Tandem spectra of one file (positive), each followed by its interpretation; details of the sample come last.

Scan(spectrum_id="F1", selected_ion_mz=194.0842, charge_state="1+", mass=[84.081, 102.055, 130.086, 148.042, 149.027, 194.084], RelativeIntensity=[10, 100, 43, 3, 12, 23], ion=["C5H10N+ (loss of C2H6O3S)", "C4H8NO2+ (loss of C3H8OS)", "C6H12NO2+ (loss of CH4OS)", "", "C5H9O3S+ (loss of C2H7N)", "C7H16NO3S+ (precursor)"])
Result: C7H16NO3S+; most likely C7H15NO3S as [M+H]+. No structure assigned. Class: Carboxylic acids and derivatives. Confidence 0.98. Retention time: 113 s.
Ranked candidates for C7H15NO3S [M+H]+: CCNC(CCS(C)=O)C(=O)O (in silico) 0.19; not listed 0.81

Scan(spectrum_id="F2", selected_ion_mz=172.0713, charge_state="1+", mass=[84.044, 96.044, 100.050, 102.055, 111.044, 112.050, 114.066, 126.055, 126.066, 128.070, 144.077, 154.061, 172.071], RelativeIntensity=[1, 6, 2, 15, 9, 11, 1, 2, 9, 3, 1, 30, 100], ion=["C4H6NO+ (loss of C2H4N2O2)", "C5H6NO+ (loss of CH4N2O2)", "C3H6N3O+ (loss of C3H4O2)", "C4H8NO2+ (loss of C2H2N2O)", "", "C4H6N3O+ (loss of C2H4O2)", "", "", "C5H8N3O+ (loss of CH2O2)", "", "C5H10N3O2+ (loss of CO)", "C6H8N3O2+ (loss of H2O)", "C6H10N3O3+ (precursor)"])
Result: C6H10N3O3+; most likely C6H9N3O3 as [M+H]+. No structure assigned. Confidence 0.95. Retention time: 113 s.

Scan(spectrum_id="F3", selected_ion_mz=220.0809, charge_state="1+", mass=[81.033, 86.060, 98.060, 102.055, 104.070, 110.060, 114.055, 132.065, 138.055, 142.049, 156.065, 160.060, 174.076, 174.112, 184.060, 202.071, 202.107, 220.082], RelativeIntensity=[7, 46, 5, 8, 5, 12, 6, 69, 17, 6, 38, 10, 100, 7, 23, 38, 18, 54], ion=["", "C4H8NO+ (loss of C4H6O5)", "C5H8NO+ (loss of C3H6O5)", "", "", "C6H8NO+ (loss of C2H6O5)", "C5H8NO2+ (loss of C3H6O4)", "C5H10NO3+ (loss of C3H4O3)", "C7H8NO2+ (loss of CH6O4)", "C6H8NO3+ (loss of C2H6O3)", "C7H10NO3+ (loss of CH2O2 + H2O)", "C6H10NO4+ (loss of C2H4O2)", "C7H12NO4+ (loss of CH2O2)", "", "C8H10NO4+ (loss of 2 H2O)", "C8H12NO5+ (loss of H2O)", "", "C8H14NO6+ (precursor)"])
Result: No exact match. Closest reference: a known compound, CC(O)CNC(CC(=O)O)C(=O)O ([M+H]+ 192.0866), shifted by +27.9949 (+CO). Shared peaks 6, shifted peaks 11. Formula C8H13NO6, [M+H]+. The link is tentative. Retention time: 113 s.

Scan(spectrum_id="F4", selected_ion_mz=262.0910, charge_state="1+", mass=[69.034, 81.033, 84.044, 97.028, 102.055, 114.055, 130.050, 131.058, 134.060, 148.060, 162.055, 180.065, 198.076, 208.060, 216.086, 226.071, 244.081, 262.093], RelativeIntensity=[14, 33, 13, 39, 15, 11, 22, 23, 10, 11, 19, 100, 16, 16, 47, 65, 61, 70], ion=["C4H5O+ (loss of C6H11NO6)", "C5H5O+ (loss of C5H11NO6)", "C4H6NO+ (loss of C6H10O6)", "C5H5O2+ (loss of C5H11NO5)", "C4H8NO2+ (loss of C6H8O5)", "C5H8NO2+ (loss of C5H8O5)", "C5H8NO3+ (loss of C5H8O4)", "", "C8H8NO+ (loss of C2H8O6)", "C5H10NO4+ (loss of C5H6O3)", "C9H8NO2+ (loss of CH8O5)", "C9H10NO3+ (loss of CH6O4)", "C9H12NO4+ (loss of CH2O2 + H2O)", "C10H10NO4+ (loss of 3 H2O)", "C9H14NO5+ (loss of CH2O2)", "C10H12NO5+ (loss of 2 H2O)", "C10H14NO6+ (loss of H2O)", "C10H16NO7+ (precursor)"])
Result: Ion formula C10H16NO7+; adduct and structure open. Confidence 0.94. Retention time: 114 s.

Scan(spectrum_id="F5", selected_ion_mz=143.0815, charge_state="1+", mass=[56.050, 69.034, 70.065, 81.045, 95.060, 97.028, 97.076, 98.084, 101.071, 102.055, 112.021, 113.029, 125.023, 125.071, 143.081], RelativeIntensity=[1, 1, 1, 14, 11, 1, 1, 2, 2, 2, 1, 1, 1, 19, 100], ion=["C3H6N+ (loss of C3H5NO2)", "C4H5O+ (loss of C2H6N2O)", "", "C4H5N2+ (loss of C2H6O2)", "C5H7N2+ (loss of CH4O2)", "", "C5H9N2+ (loss of CH2O2)", "", "", "", "", "", "", "C6H9N2O+ (loss of H2O)", "C6H11N2O2+ (precursor)"])
Result: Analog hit: Histidinol | NC(CO)Cc1cnc[nH]1 | [M+H]+ | delta +0.9840 | +O -HN. 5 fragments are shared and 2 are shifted. Ion C6H11N2O2+, neutral C6H10N2O2. The link is tentative. Retention time: 114 s.

Scan(spectrum_id="F6", selected_ion_mz=192.0862, charge_state="1+", mass=[87.044, 95.049, 100.075, 102.055, 110.060, 111.044, 114.055, 116.071, 128.070, 129.054, 132.065, 138.055, 139.039, 146.081, 156.065, 164.092, 174.076, 192.086], RelativeIntensity=[5, 8, 14, 7, 7, 5, 7, 5, 21, 6, 4, 11, 19, 36, 26, 4, 73, 100], ion=["C4H7O2+ (loss of C3H7NO3)", "C6H7O+ (loss of CH7NO4)", "C5H10NO+ (loss of C2H4O4)", "C4H8NO2+ (loss of C3H6O3)", "C6H8NO+ (loss of CH6O4)", "C6H7O2+ (loss of CH7NO3)", "C5H8NO2+ (loss of C2H6O3)", "C5H10NO2+ (loss of C2H4O3)", "C6H10NO2+ (loss of CH2O2 + H2O)", "C6H9O3+ (loss of CH5NO2)", "C5H10NO3+ (loss of C2H4O2)", "C7H8NO2+ (loss of 3 H2O)", "C7H7O3+ (loss of 2 H2O + NH3)", "C6H12NO3+ (loss of CH2O2)", "C7H10NO3+ (loss of 2 H2O)", "C6H14NO4+ (loss of CO)", "C7H12NO4+ (loss of H2O)", "C7H14NO5+ (precursor)"])
Result: Ion formula C7H14NO5+; adduct and structure open. Confidence 1.00. Retention time: 114 s.

Scan(spectrum_id="F7", selected_ion_mz=168.0654, charge_state="1+", mass=[70.065, 81.045, 96.044, 98.060, 122.060, 122.071, 126.055, 138.055, 140.082, 150.055, 168.065], RelativeIntensity=[6, 12, 33, 16, 6, 20, 35, 100, 4, 12, 82], ion=["C4H8N+ (loss of C4H2O3)", "", "C5H6NO+ (loss of C3H4O2)", "C5H8NO+ (loss of C3H2O2)", "", "", "C6H8NO2+ (loss of C2H2O)", "C7H8NO2+ (loss of CH2O)", "", "C8H8NO2+ (loss of H2O)", "C8H10NO3+ (precursor)"])
Result: Level 3: related to the [M+H-2H2O]+ ion of N-acetylglucosamine, CC(=O)NC1C(O)OC(CO)C(O)C1O, with -H2O (-18.0106 Da). (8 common, 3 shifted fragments) That gives C8H10NO3+. The link is tentative. Retention time: 115 s.

Scan(spectrum_id="F8", selected_ion_mz=202.1910, charge_state="1+", mass=[72.081, 84.044, 85.047, 90.055, 91.058, 114.066, 114.091, 131.118, 138.091, 156.085, 166.086, 184.097, 185.165, 202.191], RelativeIntensity=[100, 9, 8, 14, 7, 46, 99, 29, 3, 4, 4, 25, 70, 92], ion=["C4H10N+ (loss of C6H14N2O)", "C4H6NO+ (loss of C6H18N2)", "", "", "", "", "C6H12NO+ (loss of C4H12N2)", "C6H15N2O+ (loss of C4H9N)", "", "", "", "", "C10H21N2O+ (loss of NH3)", "C10H24N3O+ (precursor)"])
Result: C10H24N3O+; most likely C10H23N3O as [M+H]+. No structure assigned. Confidence 0.94. Retention time: 117 s.
Ranked candidates for C10H23N3O [M+H]+: N-[4-(4-aminobutylamino)butyl]acetamide, CC(=O)NCCCCNCCCCN 0.19; N-[3-(4-aminobutylamino)propyl]propanamide, CCC(=O)NCCCNCCCCN (in silico) 0.09; not listed 0.72

Scan(spectrum_id="F9", selected_ion_mz=173.0917, charge_state="1+", mass=[56.050, 70.065, 82.065, 84.044, 84.081, 85.076, 98.060, 100.076, 102.055, 110.060, 113.071, 127.086, 128.070, 131.081, 155.081, 173.092], RelativeIntensity=[6, 10, 4, 7, 45, 3, 9, 20, 3, 9, 4, 100, 10, 13, 4, 59], ion=["C3H6N+ (loss of C4H7NO3)", "C4H8N+ (loss of C3H5NO3)", "C5H8N+ (loss of C2H5NO3)", "C4H6NO+ (loss of C3H7NO2)", "C5H10N+ (loss of C2H3NO3)", "", "C5H8NO+ (loss of C2H5NO2)", "C5H10NO+ (loss of C2H3NO2)", "", "C6H8NO+ (loss of CH5NO2)", "C5H9N2O+ (loss of C2H4O2)", "C6H11N2O+ (loss of CH2O2)", "C6H10NO2+ (loss of CH3NO)", "C5H11N2O2+ (loss of C2H2O)", "C7H11N2O2+ (loss of H2O)", "C7H13N2O3+ (precursor)"])
Result: Ion formula C7H13N2O3+; adduct and structure open. Confidence 0.99. Retention time: 117 s.

Scan(spectrum_id="F10", selected_ion_mz=247.1394, charge_state="1+", mass=[70.065, 72.081, 87.055, 90.055, 112.087, 114.066, 115.050, 115.086, 116.070, 132.077, 133.097, 157.061, 158.092, 159.076, 202.118, 229.128, 230.114, 247.139], RelativeIntensity=[15, 2, 2, 3, 1, 7, 4, 8, 29, 18, 14, 2, 12, 12, 9, 6, 2, 100], ion=["C4H8N+ (loss of C5H11N3O4)", "C4H10N+ (loss of C5H9N3O4)", "", "", "C5H10N3+ (loss of C4H9NO4)", "", "C4H7N2O2+ (loss of C5H12N2O2)", "C5H11N2O+ (loss of C4H8N2O3)", "C5H10NO2+ (loss of C4H9N3O2)", "C4H10N3O2+ (loss of C5H9NO2)", "C5H13N2O2+ (loss of C4H6N2O2)", "", "C6H12N3O2+ (loss of C3H7NO2)", "", "C8H16N3O3+ (loss of CH3NO)", "C9H17N4O3+ (loss of H2O)", "C9H16N3O4+ (loss of NH3)", "C9H19N4O4+ (precursor)"])
Result: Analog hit: Targinine | CNC(=N)NCCCC(N)C(=O)O | [M+H]+ | delta +58.0055 | +C2H2O2. (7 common, 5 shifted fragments) Formula C9H18N4O4, [M+H]+. Treat the relationship as a lead only. Retention time: 118 s.

Scan(spectrum_id="F11", selected_ion_mz=127.0863, charge_state="1+", mass=[53.039, 55.018, 56.050, 67.054, 69.034, 71.049, 81.033, 81.045, 82.065, 84.044, 84.081, 98.060, 99.044, 100.076, 109.028, 110.024, 110.060, 127.086], RelativeIntensity=[9, 6, 39, 11, 14, 10, 21, 5, 30, 18, 100, 12, 11, 31, 29, 7, 15, 44], ion=["C4H5+ (loss of C2H6N2O)", "C3H3O+ (loss of C3H8N2)", "C3H6N+ (loss of C3H5NO)", "C5H7+ (loss of CH4N2O)", "C4H5O+ (loss of C2H6N2)", "C4H7O+ (loss of C2H4N2)", "C5H5O+ (loss of CH6N2)", "C4H5N2+ (loss of C2H6O)", "C5H8N+ (loss of CH3NO)", "C4H6NO+ (loss of C2H5N)", "C5H10N+ (loss of HNCO)", "C5H8NO+ (loss of CH3N)", "", "C5H10NO+ (loss of HCN)", "", "", "C6H8NO+ (loss of NH3)", "C6H11N2O+ (precursor)"])
Result: Ion formula C6H11N2O+; adduct and structure open. Confidence 1.00. Retention time: 119 s.

Scan(spectrum_id="F12", selected_ion_mz=148.1328, charge_state="1+", mass=[70.065, 84.044, 84.081, 85.065, 88.076, 102.055, 102.091, 112.075, 123.079, 130.050, 130.086, 148.133], RelativeIntensity=[69, 13, 11, 8, 100, 5, 13, 34, 4, 4, 24, 46], ion=["C4H8N+ (loss of C3H10O2)", "", "C5H10N+ (loss of C2H8O2)", "C5H9O+ (loss of C2H9NO)", "C4H10NO+ (loss of C3H8O)", "", "C5H12NO+ (loss of C2H6O)", "", "", "", "", "C7H18NO2+ (precursor)"])
Result: Ion formula C7H18NO2+; adduct and structure open. Confidence 0.99. Retention time: 119 s.

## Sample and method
Sample origin: Homo sapiens
Extract: wet
Method: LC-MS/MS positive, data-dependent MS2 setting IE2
Material: stool
Treatment: omnivore diet
Title: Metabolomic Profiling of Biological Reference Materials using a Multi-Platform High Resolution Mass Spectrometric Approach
Tags: Metabolomics, Biofluid
